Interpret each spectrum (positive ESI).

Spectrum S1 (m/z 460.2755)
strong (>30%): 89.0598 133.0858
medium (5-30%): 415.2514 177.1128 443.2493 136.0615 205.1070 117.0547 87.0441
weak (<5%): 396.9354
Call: Likely formula C19H38O11 ([M+NH4]+, ion C19H42NO11+). Confidence 0.93. Eluted at 2.4 min.
Chance of each structure for C19H38O11 [M+NH4]+: 18% O=COCCOCCOCCOCCOCCOCCOCCOCCOCCO (in silico) | 12% O=C(O)CCOCCOCCOCCOCCOCCOCCOCCOCCO | 70% not listed
Annotated peaks: 87.0441: C4H7O2+ | 89.0598: C4H9O2+ | 117.0547: C5H9O3+ | 133.0858: C6H13O3+ | 177.1128: C8H17O4+ | 205.1070: C9H17O5+ | 415.2514: C18H39O10+ | 443.2493: C19H39O11+

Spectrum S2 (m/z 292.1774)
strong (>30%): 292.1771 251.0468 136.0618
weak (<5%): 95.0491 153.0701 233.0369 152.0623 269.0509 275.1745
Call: Not annotated. Eluted at 2.8 min.

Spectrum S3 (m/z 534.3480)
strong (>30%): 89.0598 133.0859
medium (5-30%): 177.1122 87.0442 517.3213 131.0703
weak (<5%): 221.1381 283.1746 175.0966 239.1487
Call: Likely formula C23H48O12 ([M+NH4]+, ion C23H52NO12+). Confidence 0.99. Eluted at 2.5 min.
Chance of each structure for C23H48O12 [M+NH4]+: 30% CC(O)COCCOCCOCCOCCOCCOCCOCCOCCOCCOCCO | 28% COCCOCCOCCOCCOCCOCCOCCOCCOCCOCCOCCO | 12% OCCCOCCOCCOCCOCCOCCOCCOCCOCCOCCOCCO | 3% CC(CO)OCCOCCOCCOCCOCCOCCOCCOCCOCCOCCO (in silico) | 27% not listed
Annotated peaks: 87.0442: C4H7O2+ | 89.0598: C4H9O2+ | 131.0703: C6H11O3+ | 133.0859: C6H13O3+ | 177.1122: C8H17O4+ | 517.3213: C23H49O12+

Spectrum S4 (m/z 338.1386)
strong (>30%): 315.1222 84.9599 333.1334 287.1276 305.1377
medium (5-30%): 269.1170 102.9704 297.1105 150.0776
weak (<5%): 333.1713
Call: No confident match or formula. Eluted at 2.6 min.

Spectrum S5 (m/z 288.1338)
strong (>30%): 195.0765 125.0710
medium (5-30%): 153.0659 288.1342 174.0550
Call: Ion formula C15H18N3O3+; adduct and structure open. Confidence 1.00. Eluted at 2.4 min.
Annotated peaks: 125.0710: C6H9N2O+ | 153.0659: C7H9N2O2+ | 174.0550: C10H8NO2+ | 195.0765: C9H11N2O3+ | 288.1342: C15H18N3O3+ precursor

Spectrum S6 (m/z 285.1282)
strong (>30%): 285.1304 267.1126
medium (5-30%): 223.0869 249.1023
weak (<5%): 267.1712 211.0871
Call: No confident match or formula. Eluted at 2.4 min.

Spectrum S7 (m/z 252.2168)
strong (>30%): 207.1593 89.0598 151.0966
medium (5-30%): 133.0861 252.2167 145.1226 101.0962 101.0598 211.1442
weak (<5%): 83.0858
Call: Likely formula C12H26O4 ([M+NH4]+, ion C12H30NO4+). Confidence 0.96. Eluted at 2.7 min.
Annotated peaks: 83.0858: C6H11+ | 89.0598: C4H9O2+ | 101.0598: C5H9O2+ | 101.0962: C6H13O+ | 133.0861: C6H13O3+ | 151.0966: C6H15O4+ | 207.1593: C10H23O4+ | 252.2167: C12H30NO4+ precursor

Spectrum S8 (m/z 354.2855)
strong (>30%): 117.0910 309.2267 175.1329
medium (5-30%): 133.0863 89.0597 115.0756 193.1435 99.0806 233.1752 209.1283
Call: Likely formula C17H36O6 ([M+NH4]+, ion C17H40NO6+). Confidence 0.97. Eluted at 2.9 min.
Chance of each structure for C17H36O6 [M+NH4]+: 43% CCOCC(C)OCC(C)OCC(C)OCC(C)OCC(C)O | 11% CCOC(C)COC(C)COC(C)COC(C)COC(C)CO | 3% CCOCCCOCCCOCCCOCCCOCCCO (in silico) | 43% not listed
Annotated peaks: 89.0597: C4H9O2+ | 99.0806: C6H11O+ | 115.0756: C6H11O2+ | 117.0910: C6H13O2+ | 133.0863: C6H13O3+ | 175.1329: C9H19O3+ | 193.1435: C9H21O4+ | 309.2267: C15H33O6+

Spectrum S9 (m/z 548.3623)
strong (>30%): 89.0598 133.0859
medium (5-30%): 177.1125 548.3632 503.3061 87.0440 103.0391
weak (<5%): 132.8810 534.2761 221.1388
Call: Likely formula C24H50O12 ([M+NH4]+, ion C24H54NO12+). Class: Organooxygen compounds. Confidence 0.93. Eluted at 2.3 min.
Chance of each structure for C24H50O12 [M+NH4]+: 13% CCOCCOCCOCCOCCOCCOCCOCCOCCOCCOCCOCCO (in silico) | 87% not listed
Annotated peaks: 87.0440: C4H7O2+ | 89.0598: C4H9O2+ | 103.0391: C4H7O3+ | 133.0859: C6H13O3+ | 177.1125: C8H17O4+ | 503.3061: C22H47O12+ | 548.3632: C24H54NO12+ precursor

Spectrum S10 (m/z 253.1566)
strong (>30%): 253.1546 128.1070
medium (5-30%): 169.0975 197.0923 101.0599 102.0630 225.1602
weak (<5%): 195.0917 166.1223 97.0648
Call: No annotation. Eluted at 2.6 min.

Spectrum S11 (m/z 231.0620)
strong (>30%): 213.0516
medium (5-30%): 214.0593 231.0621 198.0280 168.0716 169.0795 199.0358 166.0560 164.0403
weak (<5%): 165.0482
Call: Likely formula C9H14N2OS2 ([M+H]+, ion C9H15N2OS2+). Confidence 0.98. Eluted at 2.5 min.
Annotated peaks: 165.0482: C8H9N2S+ | 168.0716: C8H12N2S+• | 169.0795: C8H13N2S+ | 198.0280: C8H10N2S2+• | 199.0358: C8H11N2S2+ | 213.0516: C9H13N2S2+ | 214.0593: C9H14N2S2+• | 231.0621: C9H15N2OS2+ precursor

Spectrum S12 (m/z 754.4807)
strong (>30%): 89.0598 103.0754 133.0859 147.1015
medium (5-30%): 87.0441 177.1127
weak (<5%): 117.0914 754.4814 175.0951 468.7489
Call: Likely formula C33H68O17 ([M+NH4]+, ion C33H72NO17+). Confidence 0.94. Eluted at 2.9 min.
Chance of each structure for C33H68O17 [M+NH4]+: 48% COCCOCCOCCOCCOCCOCCOCCOCCOCCOCCOCCOCCOCCOCCOCCOCCO | 52% not listed
Annotated peaks: 87.0441: C4H7O2+ | 89.0598: C4H9O2+ | 103.0754: C5H11O2+ | 133.0859: C6H13O3+ | 147.1015: C7H15O3+ | 177.1127: C8H17O4+ | 754.4814: C33H72NO17+ precursor

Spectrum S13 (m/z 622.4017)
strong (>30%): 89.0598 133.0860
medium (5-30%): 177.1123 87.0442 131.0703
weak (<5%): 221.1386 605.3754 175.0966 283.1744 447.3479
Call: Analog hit: dodecaethylene glycol | OCCOCCOCCOCCOCCOCCOCCOCCOCCOCCOCCOCCO | [M+NH4]+ | delta +58.0419 | +C3H6O. Ion C27H60NO14+, neutral C27H56O14. The link is tentative. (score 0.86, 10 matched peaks). Eluted at 2.6 min.
Annotated peaks: 87.0442: C4H7O2+ | 89.0598: C4H9O2+ | 131.0703: C6H11O3+ | 133.0860: C6H13O3+ | 175.0966: C8H15O4+ | 177.1123: C8H17O4+ | 221.1386: C10H21O5+ | 605.3754: C27H57O14+

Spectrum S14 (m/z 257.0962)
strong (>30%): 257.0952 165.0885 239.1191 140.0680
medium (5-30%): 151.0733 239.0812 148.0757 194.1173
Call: No confident match or formula. Eluted at 2.3 min.

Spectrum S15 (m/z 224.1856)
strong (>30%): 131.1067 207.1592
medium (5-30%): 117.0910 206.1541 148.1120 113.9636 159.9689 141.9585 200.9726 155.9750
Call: Likely formula C10H22O4 ([M+NH4]+, ion C10H26NO4+). Confidence 0.97. Eluted at 2.4 min.
Chance of each structure for C10H22O4 [M+NH4]+: 14% COCC(C)OCC(C)OCC(C)O | 5% 3-[3-(3-methoxypropoxy)propoxy]propan-1-ol, COCCCOCCCOCCCO | 81% not listed
Annotated peaks: 117.0910: C6H13O2+ | 131.1067: C7H15O2+ | 207.1592: C10H23O4+

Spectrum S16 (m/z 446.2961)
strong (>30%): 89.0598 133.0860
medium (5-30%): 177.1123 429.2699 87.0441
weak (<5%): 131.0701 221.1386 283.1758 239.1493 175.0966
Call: Likely formula C19H40O10 ([M+NH4]+, ion C19H44NO10+). Class: Organooxygen compounds. Confidence 0.99. Eluted at 2.3 min.
Chance of each structure for C19H40O10 [M+NH4]+: 27% CC(O)COCCOCCOCCOCCOCCOCCOCCOCCO | 9% CC(CO)OCCOCCOCCOCCOCCOCCOCCOCCO (in silico) | 7% nonaethylene glycol monomethyl ether, COCCOCCOCCOCCOCCOCCOCCOCCOCCO | 4% OCCCOCCOCCOCCOCCOCCOCCOCCOCCO (in silico) | 53% not listed
Annotated peaks: 87.0441: C4H7O2+ | 89.0598: C4H9O2+ | 131.0701: C6H11O3+ | 133.0860: C6H13O3+ | 177.1123: C8H17O4+ | 429.2699: C19H41O10+

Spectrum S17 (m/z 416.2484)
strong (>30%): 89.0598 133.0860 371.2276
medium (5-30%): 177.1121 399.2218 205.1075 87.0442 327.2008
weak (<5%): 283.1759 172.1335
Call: Likely formula C17H34O10 ([M+NH4]+, ion C17H38NO10+). Confidence 0.93. Eluted at 2.3 min.
Chance of each structure for C17H34O10 [M+NH4]+: 20% O=COCCOCCOCCOCCOCCOCCOCCOCCO (in silico) | 80% not listed
Annotated peaks: 87.0442: C4H7O2+ | 89.0598: C4H9O2+ | 133.0860: C6H13O3+ | 177.1121: C8H17O4+ | 205.1075: C9H17O5+ | 283.1759: C12H27O7+ | 327.2008: C14H31O8+ | 371.2276: C16H35O9+ | 399.2218: C17H35O10+

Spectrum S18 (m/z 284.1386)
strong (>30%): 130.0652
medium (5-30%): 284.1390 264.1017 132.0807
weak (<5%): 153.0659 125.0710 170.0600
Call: Level 2: cyclo(L-Trp-L-Pro) | C16H17N3O2 | [M+H]+ | C1(=O)NC(Cc2c[nH]c3ccccc23)C(=O)N2CCCC12. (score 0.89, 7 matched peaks). Eluted at 2.5 min.
Annotated peaks: 125.0710: C6H9N2O+ | 130.0652: C9H8N+ indolylmethyl (quinolinium) | 132.0807: C9H10N+ (*Cc1c[nH]c2ccccc12) | 153.0659: C7H9N2O2+ (*C1NC(=O)C2CCCN2C1=O) | 170.0600: C11H8NO+ | 284.1390: C16H18N3O2+ precursor

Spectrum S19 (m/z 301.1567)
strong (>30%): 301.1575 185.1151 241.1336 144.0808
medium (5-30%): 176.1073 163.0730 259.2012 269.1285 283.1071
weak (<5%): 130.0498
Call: Unassigned. Eluted at 2.7 min.

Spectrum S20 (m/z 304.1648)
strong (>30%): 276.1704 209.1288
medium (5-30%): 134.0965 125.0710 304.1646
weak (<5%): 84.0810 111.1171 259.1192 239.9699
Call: Likely formula C16H21N3O3 ([M+H]+, ion C16H22N3O3+). Class: Carboxylic acids and derivatives. Confidence 0.91. Eluted at 2.7 min.
Annotated peaks: 84.0810: C5H10N+ | 125.0710: C6H9N2O+ | 134.0965: C9H12N+ | 209.1288: C11H17N2O2+ | 276.1704: C15H22N3O2+ | 304.1646: C16H22N3O3+ precursor

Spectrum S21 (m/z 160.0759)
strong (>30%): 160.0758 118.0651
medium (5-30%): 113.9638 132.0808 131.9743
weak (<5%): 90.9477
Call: Likely formula C10H9NO ([M+H]+, ion C10H10NO+). Confidence 0.96. Eluted at 2.8 min.
Chance of each structure for C10H9NO [M+H]+: 17% 3-Acetylindole, CC(=O)c1c[nH]c2ccccc12 | 7% Indole-3-acetaldehyde, O=CCc1c[nH]c2ccccc12 | 76% not listed
Annotated peaks: 118.0651: C8H8N+ | 132.0808: C9H10N+ | 160.0758: C10H10NO+ precursor

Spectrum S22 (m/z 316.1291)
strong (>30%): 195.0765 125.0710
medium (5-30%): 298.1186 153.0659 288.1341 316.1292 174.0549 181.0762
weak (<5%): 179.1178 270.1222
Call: Likely formula C16H17N3O4 ([M+H]+, ion C16H18N3O4+). Confidence 0.96. Eluted at 2.3 min.
Chance of each structure for C16H17N3O4 [M+H]+: 8% Asperochramide D, O=C1NC(CC2(O)C(=O)Nc3ccccc32)C(=O)N2CCCC12 | 4% O=CNc1ccccc1C(=O)CC1NC(=O)C2CCCN2C1=O (in silico) | 88% not listed
Annotated peaks: 125.0710: C6H9N2O+ | 153.0659: C7H9N2O2+ | 174.0549: C10H8NO2+ | 179.1178: C10H15N2O+ | 181.0762: C12H9N2+ | 195.0765: C9H11N2O3+ | 270.1222: C15H16N3O2+ | 288.1341: C15H18N3O3+ | 298.1186: C16H16N3O3+ | 316.1292: C16H18N3O4+ precursor

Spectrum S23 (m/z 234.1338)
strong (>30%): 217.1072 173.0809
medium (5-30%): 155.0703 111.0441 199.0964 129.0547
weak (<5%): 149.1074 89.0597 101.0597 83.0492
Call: Ion formula C10H20NO5+; adduct and structure open. Confidence 1.00. Eluted at 2.4 min.
Annotated peaks: 111.0441: C6H7O2+ | 129.0547: C6H9O3+ | 155.0703: C8H11O3+ | 173.0809: C8H13O4+ | 199.0964: C10H15O4+ | 217.1072: C10H17O5+

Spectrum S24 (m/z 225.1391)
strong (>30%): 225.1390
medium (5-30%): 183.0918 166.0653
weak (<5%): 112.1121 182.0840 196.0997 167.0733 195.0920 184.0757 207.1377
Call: Likely formula C15H16N2 ([M+H]+, ion C15H17N2+). Confidence 0.96. Eluted at 2.9 min.
Annotated peaks: 166.0653: C12H8N+ | 182.0840: C12H10N2+• | 183.0918: C12H11N2+ | 195.0920: C13H11N2+ | 196.0997: C13H12N2+• | 225.1390: C15H17N2+ precursor

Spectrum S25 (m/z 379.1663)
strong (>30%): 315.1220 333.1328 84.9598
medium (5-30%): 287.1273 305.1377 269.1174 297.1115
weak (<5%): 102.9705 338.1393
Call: Unknown. Eluted at 2.5 min.

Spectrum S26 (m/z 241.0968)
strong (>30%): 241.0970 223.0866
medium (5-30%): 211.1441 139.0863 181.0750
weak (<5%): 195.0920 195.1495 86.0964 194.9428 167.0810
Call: Likely formula C14H12N2O2 ([M+H]+, ion C14H13N2O2+). Confidence 0.79. Eluted at 2.3 min.
Chance of each structure for C14H12N2O2 [M+H]+: 14% O=C(O)CCc1nccc2c1[nH]c1ccccc12 | 86% not listed
Annotated peaks: 195.0920: C13H11N2+ | 223.0866: C14H11N2O+ | 241.0970: C14H13N2O2+ precursor

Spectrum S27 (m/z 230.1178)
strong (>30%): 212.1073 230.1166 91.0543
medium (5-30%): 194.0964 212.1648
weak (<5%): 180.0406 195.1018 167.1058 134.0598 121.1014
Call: Likely formula C14H15NO2 ([M+H]+, ion C14H16NO2+). Confidence 0.90. Eluted at 2.3 min.
Annotated peaks: 91.0543: C7H7+ | 194.0964: C14H12N+ | 212.1073: C14H14NO+ | 230.1166: C14H16NO2+ precursor

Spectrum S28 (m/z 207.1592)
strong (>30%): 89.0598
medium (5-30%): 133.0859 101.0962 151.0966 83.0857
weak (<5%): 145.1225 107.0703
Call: Best structure, with high confidence: Triethylene glycol monobutyl ether, CCCCOCCOCCOCCO (C10H22O4, [M+H]+). Class: Organooxygen compounds. Confidence 0.98. Eluted at 2.7 min.
Chance of each structure for C10H22O4 [M+H]+: 98% Triethylene glycol monobutyl ether, CCCCOCCOCCOCCO | 2% not listed
Annotated peaks: 83.0857: C6H11+ | 89.0598: C4H9O2+ (*CCOCCO) | 101.0962: C6H13O+ (*CCOCCCC) | 133.0859: C6H13O3+ (*CCOCCOCCO) | 151.0966: C6H15O4+ (*OCCOCCOCCO)

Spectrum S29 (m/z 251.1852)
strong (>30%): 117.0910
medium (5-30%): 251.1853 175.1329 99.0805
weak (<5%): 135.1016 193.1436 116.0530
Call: Ion formula C12H27O5+; adduct and structure open. Class: Organooxygen compounds. Confidence 1.00. Eluted at 2.4 min.
Annotated peaks: 99.0805: C6H11O+ | 117.0910: C6H13O2+ | 135.1016: C6H15O3+ | 175.1329: C9H19O3+ | 251.1853: C12H27O5+ precursor

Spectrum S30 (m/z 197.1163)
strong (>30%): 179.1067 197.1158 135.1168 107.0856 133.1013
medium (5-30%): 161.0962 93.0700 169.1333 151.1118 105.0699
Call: Level 2: Loliolide | C11H16O3 | [M+H]+ | C1(=O)C=C2C(C)(C)CC(O)CC2(C)O1. Eluted at 2.6 min.
Annotated peaks: 93.0700: C7H9+ | 105.0699: C8H9+ | 107.0856: C8H11+ | 133.1013: C10H13+ | 135.1168: C10H15+ | 151.1118: C10H15O+ | 161.0962: C11H13O+ | 179.1067: C11H15O2+ | 197.1158: C11H17O3+ precursor

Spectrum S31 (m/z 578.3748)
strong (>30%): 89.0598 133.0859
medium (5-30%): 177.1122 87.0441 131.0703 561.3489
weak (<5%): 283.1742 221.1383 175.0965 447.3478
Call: Likely formula C25H52O13 ([M+NH4]+, ion C25H56NO13+). Confidence 1.00. Eluted at 2.6 min.
Chance of each structure for C25H52O13 [M+NH4]+: 30% COCCOCCOCCOCCOCCOCCOCCOCCOCCOCCOCCOCCO | 13% CC(O)COCCOCCOCCOCCOCCOCCOCCOCCOCCOCCOCCO | 4% OCCCOCCOCCOCCOCCOCCOCCOCCOCCOCCOCCOCCO (in silico) | 53% not listed
Annotated peaks: 87.0441: C4H7O2+ | 89.0598: C4H9O2+ | 131.0703: C6H11O3+ | 133.0859: C6H13O3+ | 177.1122: C8H17O4+ | 561.3489: C25H53O13+

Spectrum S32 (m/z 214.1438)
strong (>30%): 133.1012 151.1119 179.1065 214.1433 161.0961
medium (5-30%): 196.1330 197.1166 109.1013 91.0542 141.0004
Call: Ion formula C11H20NO3+; adduct and structure open. Confidence 1.00. Eluted at 2.4 min.
Annotated peaks: 91.0542: C7H7+ | 109.1013: C8H13+ | 133.1012: C10H13+ | 151.1119: C10H15O+ | 161.0961: C11H13O+ | 179.1065: C11H15O2+ | 196.1330: C11H18NO2+ | 197.1166: C11H17O3+ | 214.1433: C11H20NO3+ precursor

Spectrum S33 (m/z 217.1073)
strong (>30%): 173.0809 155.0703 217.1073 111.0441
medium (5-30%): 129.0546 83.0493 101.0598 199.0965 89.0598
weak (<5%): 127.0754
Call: Ion formula C10H17O5+; adduct and structure open. Confidence 0.99. Eluted at 2.4 min.
Annotated peaks: 83.0493: C5H7O+ | 89.0598: C4H9O2+ | 101.0598: C5H9O2+ | 111.0441: C6H7O2+ | 127.0754: C7H11O2+ | 129.0546: C6H9O3+ | 155.0703: C8H11O3+ | 173.0809: C8H13O4+ | 199.0965: C10H15O4+ | 217.1073: C10H17O5+ precursor

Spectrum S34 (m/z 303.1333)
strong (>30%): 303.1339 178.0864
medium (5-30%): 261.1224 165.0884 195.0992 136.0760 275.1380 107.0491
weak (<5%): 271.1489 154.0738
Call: Likely formula C16H18N2O4 ([M+H]+, ion C16H19N2O4+). Confidence 0.95. Eluted at 2.4 min.
Chance of each structure for C16H18N2O4 [M+H]+: 13% CC(=O)Oc1ccc(CC2NC(=O)C3CCCN3C2=O)cc1 (in silico) | 87% not listed
Annotated peaks: 107.0491: C7H7O+ | 136.0760: C8H10NO+ | 154.0738: C7H10N2O2+• | 178.0864: C10H12NO2+ | 261.1224: C14H17N2O3+ | 275.1380: C15H19N2O3+ | 303.1339: C16H19N2O4+ precursor

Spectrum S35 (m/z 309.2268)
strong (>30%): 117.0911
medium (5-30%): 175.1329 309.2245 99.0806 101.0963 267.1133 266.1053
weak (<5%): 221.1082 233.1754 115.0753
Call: Likely formula C15H32O6 ([M+H]+, ion C15H33O6+). Confidence 0.98. Eluted at 2.9 min.
Chance of each structure for C15H32O6 [M+H]+: 20% PPG (5), CC(O)COC(C)COC(C)COC(C)COC(C)CO | 10% OCCCOCCCOCCCOCCCOCCCO | 8% CC(O)COCC(C)OC(C)COCC(C)OC(C)CO | 5% CC(O)COC(C)COCC(C)OCC(C)OCC(C)O | 3% CC(O)COCC(C)OCC(C)OCC(C)OCC(C)O (in silico) | 54% not listed
Annotated peaks: 99.0806: C6H11O+ | 101.0963: C6H13O+ | 117.0911: C6H13O2+ | 175.1329: C9H19O3+ | 309.2245: C15H33O6+ precursor

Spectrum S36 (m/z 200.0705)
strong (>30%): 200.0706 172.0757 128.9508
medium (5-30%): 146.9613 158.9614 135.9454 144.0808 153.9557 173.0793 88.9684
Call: Ion formula C12H10NO2+; adduct and structure open. Confidence 0.96. Eluted at 2.4 min.
Annotated peaks: 144.0808: C10H10N+ | 172.0757: C11H10NO+ | 200.0706: C12H10NO2+ precursor

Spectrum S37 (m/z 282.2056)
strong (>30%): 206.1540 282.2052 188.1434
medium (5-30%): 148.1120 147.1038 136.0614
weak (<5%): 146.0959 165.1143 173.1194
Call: Likely formula C16H27NO3 ([M+H]+, ion C16H28NO3+). Class: Benzene and substituted derivatives. Confidence 0.99. Eluted at 2.7 min.
Annotated peaks: 148.1120: C10H14N+ | 188.1434: C13H18N+ | 206.1540: C13H20NO+ | 282.2052: C16H28NO3+ precursor

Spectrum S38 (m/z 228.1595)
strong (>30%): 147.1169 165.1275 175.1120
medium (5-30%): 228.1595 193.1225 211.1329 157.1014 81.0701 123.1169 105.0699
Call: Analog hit: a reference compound | NC(CCCCCC(=O)O)CCCCC(=O)O | [M+H]+ | delta -18.0106 | -H2O. Ion formula C12H22NO3+. The formula is firmer than the structure. Eluted at 2.9 min.
Annotated peaks: 81.0701: C6H9+ | 105.0699: C8H9+ | 123.1169: C9H15+ | 147.1169: C11H15+ | 157.1014: C12H13+ | 165.1275: C11H17O+ | 175.1120: C12H15O+ | 193.1225: C12H17O2+ | 211.1329: C12H19O3+ | 228.1595: C12H22NO3+ precursor

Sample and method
Organism: Amycolatopsis
Acquired on: Q-Exactive
Study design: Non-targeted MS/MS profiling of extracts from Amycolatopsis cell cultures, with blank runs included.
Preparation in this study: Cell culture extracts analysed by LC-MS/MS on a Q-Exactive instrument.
Sample metadata: material: cell culture extract; method: Q-Exactive LC-MS/MS
Project: Amycolatopsis Extracts
